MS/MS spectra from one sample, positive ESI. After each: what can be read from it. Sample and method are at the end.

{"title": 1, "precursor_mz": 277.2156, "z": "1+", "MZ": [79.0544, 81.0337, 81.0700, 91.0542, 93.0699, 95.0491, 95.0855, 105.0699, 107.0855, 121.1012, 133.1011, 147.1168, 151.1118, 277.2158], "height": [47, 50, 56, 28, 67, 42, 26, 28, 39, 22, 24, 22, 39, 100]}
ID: The ion is C18H29O2+. May be an in-source fragment. Observed at 13.8 min.
Fragment ions: m/z 79.0544 C6H7+; m/z 81.0337 C5H5O+; m/z 81.0700 C6H9+; m/z 91.0542 C7H7+; m/z 93.0699 C7H9+; m/z 95.0491 C6H7O+; m/z 95.0855 C7H11+; m/z 105.0699 C8H9+; m/z 107.0855 C8H11+; m/z 121.1012 C9H13+; m/z 133.1011 C10H13+; m/z 147.1168 C11H15+; m/z 151.1118 C10H15O+; m/z 277.2158 C18H29O2+ precursor

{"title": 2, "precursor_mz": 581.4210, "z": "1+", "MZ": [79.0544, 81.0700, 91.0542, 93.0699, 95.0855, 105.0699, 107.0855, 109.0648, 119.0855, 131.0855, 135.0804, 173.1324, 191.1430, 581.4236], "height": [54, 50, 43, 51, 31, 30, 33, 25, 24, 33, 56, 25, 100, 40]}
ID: Best formula C37H56O5 as [M+H]+; not identified further. Observed at 14.1 min.
Fragment ions: m/z 79.0544 C6H7+; m/z 81.0700 C6H9+; m/z 91.0542 C7H7+; m/z 93.0699 C7H9+; m/z 95.0855 C7H11+; m/z 105.0699 C8H9+; m/z 107.0855 C8H11+; m/z 109.0648 C7H9O+; m/z 119.0855 C9H11+; m/z 131.0855 C10H11+; m/z 135.0804 C9H11O+; m/z 173.1324 C13H17+; m/z 191.1430 C13H19O+; m/z 581.4236 C37H57O5+ precursor

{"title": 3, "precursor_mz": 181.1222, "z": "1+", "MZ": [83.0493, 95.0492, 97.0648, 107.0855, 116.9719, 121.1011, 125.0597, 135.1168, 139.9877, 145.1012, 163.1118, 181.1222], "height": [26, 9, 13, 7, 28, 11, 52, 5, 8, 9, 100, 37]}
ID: The ion is C11H17O2+. Observed at 14.2 min.
Fragment ions: m/z 83.0493 C5H7O+; m/z 95.0492 C6H7O+; m/z 97.0648 C6H9O+; m/z 107.0855 C8H11+; m/z 121.1011 C9H13+; m/z 125.0597 C7H9O2+; m/z 135.1168 C10H15+; m/z 145.1012 C11H13+; m/z 163.1118 C11H15O+; m/z 181.1222 C11H17O2+ precursor

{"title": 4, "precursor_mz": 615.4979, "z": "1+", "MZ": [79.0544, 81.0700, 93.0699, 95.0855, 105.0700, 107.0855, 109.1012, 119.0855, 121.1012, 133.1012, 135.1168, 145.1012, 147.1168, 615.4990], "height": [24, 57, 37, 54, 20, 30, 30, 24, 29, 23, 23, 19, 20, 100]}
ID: The ion is C39H67O5+. Observed at 14.2 min.
Fragment ions: m/z 79.0544 C6H7+; m/z 81.0700 C6H9+; m/z 93.0699 C7H9+; m/z 95.0855 C7H11+; m/z 105.0700 C8H9+; m/z 107.0855 C8H11+; m/z 109.1012 C8H13+; m/z 119.0855 C9H11+; m/z 121.1012 C9H13+; m/z 133.1012 C10H13+; m/z 135.1168 C10H15+; m/z 145.1012 C11H13+; m/z 147.1168 C11H15+; m/z 615.4990 C39H67O5+ precursor

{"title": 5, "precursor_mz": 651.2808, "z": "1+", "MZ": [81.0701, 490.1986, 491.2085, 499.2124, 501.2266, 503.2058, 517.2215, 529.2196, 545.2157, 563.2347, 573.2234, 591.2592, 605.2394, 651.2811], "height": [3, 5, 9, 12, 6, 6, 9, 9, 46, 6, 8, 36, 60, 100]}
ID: Ion C37H39N4O7+, likely [M+H]+ of C37H38N4O7; structure open. Likely class: Tetrapyrroles and derivatives. Observed at 14.3 min.
Fragment ions: m/z 81.0701 C6H9+; m/z 529.2196 C30H31N3O6+•; m/z 545.2157 C30H31N3O7+•; m/z 573.2234 C35H31N3O5+•; m/z 591.2592 C35H35N4O5+; m/z 605.2394 C35H33N4O6+; m/z 651.2811 C37H39N4O7+ precursor

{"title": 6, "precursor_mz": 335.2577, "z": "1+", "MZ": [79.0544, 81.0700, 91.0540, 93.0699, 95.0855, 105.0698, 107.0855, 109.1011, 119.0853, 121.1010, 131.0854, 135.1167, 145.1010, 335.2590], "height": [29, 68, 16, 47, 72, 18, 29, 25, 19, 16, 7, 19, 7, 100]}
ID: The ion is C21H35O3+. Observed at 14.4 min.
Fragment ions: m/z 79.0544 C6H7+; m/z 81.0700 C6H9+; m/z 91.0540 C7H7+; m/z 93.0699 C7H9+; m/z 95.0855 C7H11+; m/z 105.0698 C8H9+; m/z 107.0855 C8H11+; m/z 109.1011 C8H13+; m/z 119.0853 C9H11+; m/z 121.1010 C9H13+; m/z 131.0854 C10H11+; m/z 135.1167 C10H15+; m/z 145.1010 C11H13+; m/z 335.2590 C21H35O3+ precursor

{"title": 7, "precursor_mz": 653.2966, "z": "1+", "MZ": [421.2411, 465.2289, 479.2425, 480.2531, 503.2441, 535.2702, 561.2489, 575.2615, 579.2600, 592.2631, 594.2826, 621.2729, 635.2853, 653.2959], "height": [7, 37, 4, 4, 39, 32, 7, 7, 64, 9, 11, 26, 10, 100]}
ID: Ion C37H41N4O7+, likely [M+H]+ of C37H40N4O7; structure open. Observed at 14.4 min.
Fragment ions: m/z 421.2411 C30H31NO+•; m/z 480.2531 C32H34NO3+; m/z 561.2489 C34H33N4O4+; m/z 575.2615 C32H37N3O7+•; m/z 579.2600 C34H35N4O5+; m/z 621.2729 C36H37N4O6+; m/z 635.2853 C37H39N4O6+; m/z 653.2959 C37H41N4O7+ precursor
Structure candidates for C37H40N4O7 [M+H]+, most likely first: C=Cc1c(C)c2cc3nc(c4c5nc(cc6[nH]c(cc1[nH]2)c(C)c6CC)C(C)=C5C(=O)OC4(OC)C(=O)OC)C(CCC(=O)OC)C3C 15%; C=Cc1c2[nH]c(c1C)C=C1N=C(C(=C(O)C(=O)OC)C3=NC(=CC4=NC(=C2)C(C)=C4CC)C(C)=C3C(=O)OC)C(CCC(=O)OC)C1C 15%; CCC1=C(C=O)c2cc3[nH]c(cc4nc(c5c6[nH]c(cc1n2)c(C)c6C(=O)C5(OC)C(=O)OC)C(CCC(=O)OC)C4C)c(C)c3CC (in silico) 3%; not listed 67%

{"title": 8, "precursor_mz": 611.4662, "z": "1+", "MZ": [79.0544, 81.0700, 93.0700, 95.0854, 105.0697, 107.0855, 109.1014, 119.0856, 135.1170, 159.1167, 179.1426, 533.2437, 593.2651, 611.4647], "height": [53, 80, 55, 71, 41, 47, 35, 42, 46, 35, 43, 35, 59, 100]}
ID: The ion is C39H63O5+. Observed at 14.6 min.
Fragment ions: m/z 79.0544 C6H7+; m/z 81.0700 C6H9+; m/z 93.0700 C7H9+; m/z 95.0854 C7H11+; m/z 105.0697 C8H9+; m/z 107.0855 C8H11+; m/z 109.1014 C8H13+; m/z 119.0856 C9H11+; m/z 135.1170 C10H15+; m/z 159.1167 C12H15+; m/z 179.1426 C12H19O+; m/z 611.4647 C39H63O5+ precursor

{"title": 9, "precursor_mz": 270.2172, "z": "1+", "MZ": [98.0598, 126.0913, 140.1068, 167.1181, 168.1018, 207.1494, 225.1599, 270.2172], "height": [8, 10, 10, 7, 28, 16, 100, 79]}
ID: Ion C14H28N3O2+, likely [M+H]+ of C14H27N3O2; structure open. Observed at 14.9 min.
Fragment ions: m/z 98.0598 C5H8NO+; m/z 126.0913 C7H12NO+; m/z 140.1068 C8H14NO+; m/z 167.1181 C9H15N2O+; m/z 168.1018 C9H14NO2+; m/z 207.1494 C12H19N2O+; m/z 225.1599 C12H21N2O2+; m/z 270.2172 C14H28N3O2+ precursor

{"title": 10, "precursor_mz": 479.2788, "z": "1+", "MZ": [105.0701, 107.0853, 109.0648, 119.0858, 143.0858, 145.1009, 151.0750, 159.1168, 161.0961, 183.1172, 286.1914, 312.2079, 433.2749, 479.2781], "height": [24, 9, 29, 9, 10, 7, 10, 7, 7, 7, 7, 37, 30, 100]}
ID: The ion is C30H39O5+. Observed at 14.9 min.
Fragment ions: m/z 105.0701 C8H9+; m/z 107.0853 C8H11+; m/z 109.0648 C7H9O+; m/z 119.0858 C9H11+; m/z 143.0858 C11H11+; m/z 145.1009 C11H13+; m/z 151.0750 C9H11O2+; m/z 159.1168 C12H15+; m/z 161.0961 C11H13O+; m/z 183.1172 C14H15+; m/z 312.2079 C21H28O2+•; m/z 433.2749 C29H37O3+; m/z 479.2781 C30H39O5+ precursor

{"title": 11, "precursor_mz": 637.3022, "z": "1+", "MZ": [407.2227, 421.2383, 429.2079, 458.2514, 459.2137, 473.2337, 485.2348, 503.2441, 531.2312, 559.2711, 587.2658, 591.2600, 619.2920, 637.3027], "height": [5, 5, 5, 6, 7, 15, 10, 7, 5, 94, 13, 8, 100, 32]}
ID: Ion C37H41N4O6+, likely [M+H]+ of C37H40N4O6; structure open. Observed at 14.9 min.
Fragment ions: m/z 559.2711 C35H35N4O3+; m/z 587.2658 C36H35N4O4+; m/z 591.2600 C35H35N4O5+; m/z 619.2920 C37H39N4O5+; m/z 637.3027 C37H41N4O6+ precursor

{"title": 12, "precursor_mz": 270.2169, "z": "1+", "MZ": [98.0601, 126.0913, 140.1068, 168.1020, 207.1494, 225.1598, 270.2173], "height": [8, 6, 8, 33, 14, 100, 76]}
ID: Ion C14H28N3O2+, likely [M+H]+ of C14H27N3O2; structure open. Observed at 15.0 min.
Fragment ions: m/z 98.0601 C5H8NO+; m/z 126.0913 C7H12NO+; m/z 140.1068 C8H14NO+; m/z 168.1020 C9H14NO2+; m/z 207.1494 C12H19N2O+; m/z 225.1598 C12H21N2O2+; m/z 270.2173 C14H28N3O2+ precursor

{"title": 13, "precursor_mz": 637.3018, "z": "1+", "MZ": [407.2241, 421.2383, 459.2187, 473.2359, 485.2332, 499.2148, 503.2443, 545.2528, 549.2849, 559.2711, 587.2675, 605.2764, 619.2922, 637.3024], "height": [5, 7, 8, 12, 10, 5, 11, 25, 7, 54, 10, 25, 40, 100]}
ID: Ion C37H41N4O6+, likely [M+H]+ of C37H40N4O6; structure open. Likely class: Tetrapyrroles and derivatives. Observed at 15.1 min.
Fragment ions: m/z 407.2241 C27H27N4+; m/z 473.2359 C33H31NO2+•; m/z 499.2148 C34H29NO3+•; m/z 545.2528 C34H33N4O3+; m/z 549.2849 C34H37N4O3+; m/z 559.2711 C35H35N4O3+; m/z 587.2675 C36H35N4O4+; m/z 605.2764 C36H37N4O5+; m/z 619.2922 C37H39N4O5+; m/z 637.3024 C37H41N4O6+ precursor

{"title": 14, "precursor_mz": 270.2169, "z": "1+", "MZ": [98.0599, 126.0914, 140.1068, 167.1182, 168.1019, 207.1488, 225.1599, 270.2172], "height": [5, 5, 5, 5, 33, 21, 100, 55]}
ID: Ion C14H28N3O2+, likely [M+H]+ of C14H27N3O2; structure open. Observed at 15.2 min.
Fragment ions: m/z 98.0599 C5H8NO+; m/z 126.0914 C7H12NO+; m/z 140.1068 C8H14NO+; m/z 167.1182 C9H15N2O+; m/z 168.1019 C9H14NO2+; m/z 207.1488 C12H19N2O+; m/z 225.1599 C12H21N2O2+; m/z 270.2172 C14H28N3O2+ precursor

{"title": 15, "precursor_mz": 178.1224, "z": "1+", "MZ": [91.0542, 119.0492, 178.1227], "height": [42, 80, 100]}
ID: The ion is C11H16NO+. Observed at 15.2 min.
Fragment ions: m/z 91.0542 C7H7+; m/z 119.0492 C8H7O+; m/z 178.1227 C11H16NO+ precursor
Structure candidates for C11H16NO [M]+, most likely first: trimethyl(phenacyl)azanium, C[N+](C)(C)CC(=O)c1ccccc1 28%; (2-formylphenyl)methyl-trimethylazanium, C[N+](C)(C)Cc1ccccc1C=O 18%; [(E)-2-(4-hydroxyphenyl)ethenyl]-trimethylazanium, C[N+](C)(C)C=Cc1ccc(O)cc1 13%; trimethyl-(4-methylbenzoyl)azanium, Cc1ccc(C(=O)[N+](C)(C)C)cc1 5%; not listed 36%

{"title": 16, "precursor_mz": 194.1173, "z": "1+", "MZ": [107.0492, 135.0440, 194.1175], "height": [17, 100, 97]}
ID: The ion is C11H16NO2+. Observed at 15.3 min.
Fragment ions: m/z 107.0492 C7H7O+; m/z 135.0440 C8H7O2+; m/z 194.1175 C11H16NO2+ precursor

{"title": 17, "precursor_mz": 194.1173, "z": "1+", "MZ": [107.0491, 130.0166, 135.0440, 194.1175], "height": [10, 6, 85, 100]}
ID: The ion is C11H16NO2+. Observed at 15.5 min.
Fragment ions: m/z 107.0491 C7H7O+; m/z 135.0440 C8H7O2+; m/z 194.1175 C11H16NO2+ precursor

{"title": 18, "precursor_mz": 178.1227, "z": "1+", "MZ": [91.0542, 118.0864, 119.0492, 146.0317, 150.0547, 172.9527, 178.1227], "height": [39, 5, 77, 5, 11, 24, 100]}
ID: The ion is C11H16NO+. Observed at 15.6 min.
Fragment ions: m/z 91.0542 C7H7+; m/z 119.0492 C8H7O+; m/z 178.1227 C11H16NO+ precursor
Structure candidates for C11H16NO [M]+, most likely first: [(E)-2-(4-hydroxyphenyl)ethenyl]-trimethylazanium, C[N+](C)(C)C=Cc1ccc(O)cc1 12%; trimethyl(phenacyl)azanium, C[N+](C)(C)CC(=O)c1ccccc1 10%; trimethyl-(4-methylbenzoyl)azanium, Cc1ccc(C(=O)[N+](C)(C)C)cc1 6%; (2-formylphenyl)methyl-trimethylazanium, C[N+](C)(C)Cc1ccccc1C=O 5%; not listed 67%

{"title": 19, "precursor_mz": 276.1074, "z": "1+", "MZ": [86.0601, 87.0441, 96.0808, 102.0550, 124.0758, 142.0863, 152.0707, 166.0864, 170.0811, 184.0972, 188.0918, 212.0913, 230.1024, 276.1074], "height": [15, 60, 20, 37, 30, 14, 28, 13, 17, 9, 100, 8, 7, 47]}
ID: Ion C11H18NO7+, likely [M+H]+ of C11H17NO7; structure open. Observed at 15.6 min.
Fragment ions: m/z 86.0601 C4H8NO+; m/z 87.0441 C4H7O2+; m/z 96.0808 C6H10N+; m/z 102.0550 C4H8NO2+; m/z 124.0758 C7H10NO+; m/z 142.0863 C7H12NO2+; m/z 152.0707 C8H10NO2+; m/z 166.0864 C9H12NO2+; m/z 170.0811 C8H12NO3+; m/z 184.0972 C9H14NO3+; m/z 188.0918 C8H14NO4+; m/z 212.0913 C10H14NO4+; m/z 230.1024 C10H16NO5+; m/z 276.1074 C11H18NO7+ precursor
Structure candidates for C11H17NO7 [M+H]+, most likely first: O=C(O)CCCNC(CCCC(=O)C(=O)O)C(=O)O (in silico) 14%; not listed 86%

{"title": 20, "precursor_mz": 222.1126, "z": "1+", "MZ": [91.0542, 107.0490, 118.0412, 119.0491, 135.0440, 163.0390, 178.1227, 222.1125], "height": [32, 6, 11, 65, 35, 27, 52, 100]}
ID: The ion is C12H16NO3+. Observed at 15.6 min.
Fragment ions: m/z 91.0542 C7H7+; m/z 107.0490 C7H7O+; m/z 118.0412 C8H6O+•; m/z 119.0491 C8H7O+; m/z 135.0440 C8H7O2+; m/z 163.0390 C9H7O3+; m/z 178.1227 C11H16NO+; m/z 222.1125 C12H16NO3+ precursor

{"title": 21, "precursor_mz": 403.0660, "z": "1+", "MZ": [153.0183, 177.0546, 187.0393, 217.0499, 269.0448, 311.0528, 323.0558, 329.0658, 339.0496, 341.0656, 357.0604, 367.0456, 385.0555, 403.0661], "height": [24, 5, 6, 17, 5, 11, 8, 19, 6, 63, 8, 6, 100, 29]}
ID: The ion is C19H15O10+. Observed at 15.8 min.
Fragment ions: m/z 153.0183 C7H5O4+; m/z 177.0546 C10H9O3+; m/z 187.0393 C11H7O3+; m/z 217.0499 C12H9O4+; m/z 269.0448 C15H9O5+; m/z 323.0558 C18H11O6+; m/z 329.0658 C17H13O7+; m/z 339.0496 C18H11O7+; m/z 341.0656 C18H13O7+; m/z 357.0604 C18H13O8+; m/z 367.0456 C19H11O8+; m/z 385.0555 C19H13O9+; m/z 403.0661 C19H15O10+ precursor

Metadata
Sample origin: Solanum lycopersicum
Acquired on: Q Exactive
Sample metadata: method: Scherzo column, positive ESI, Q Exactive; material: Leaves; extract: methanol-water (1:1)
Data set: Tomato Endophyte Positive Mode
Accession: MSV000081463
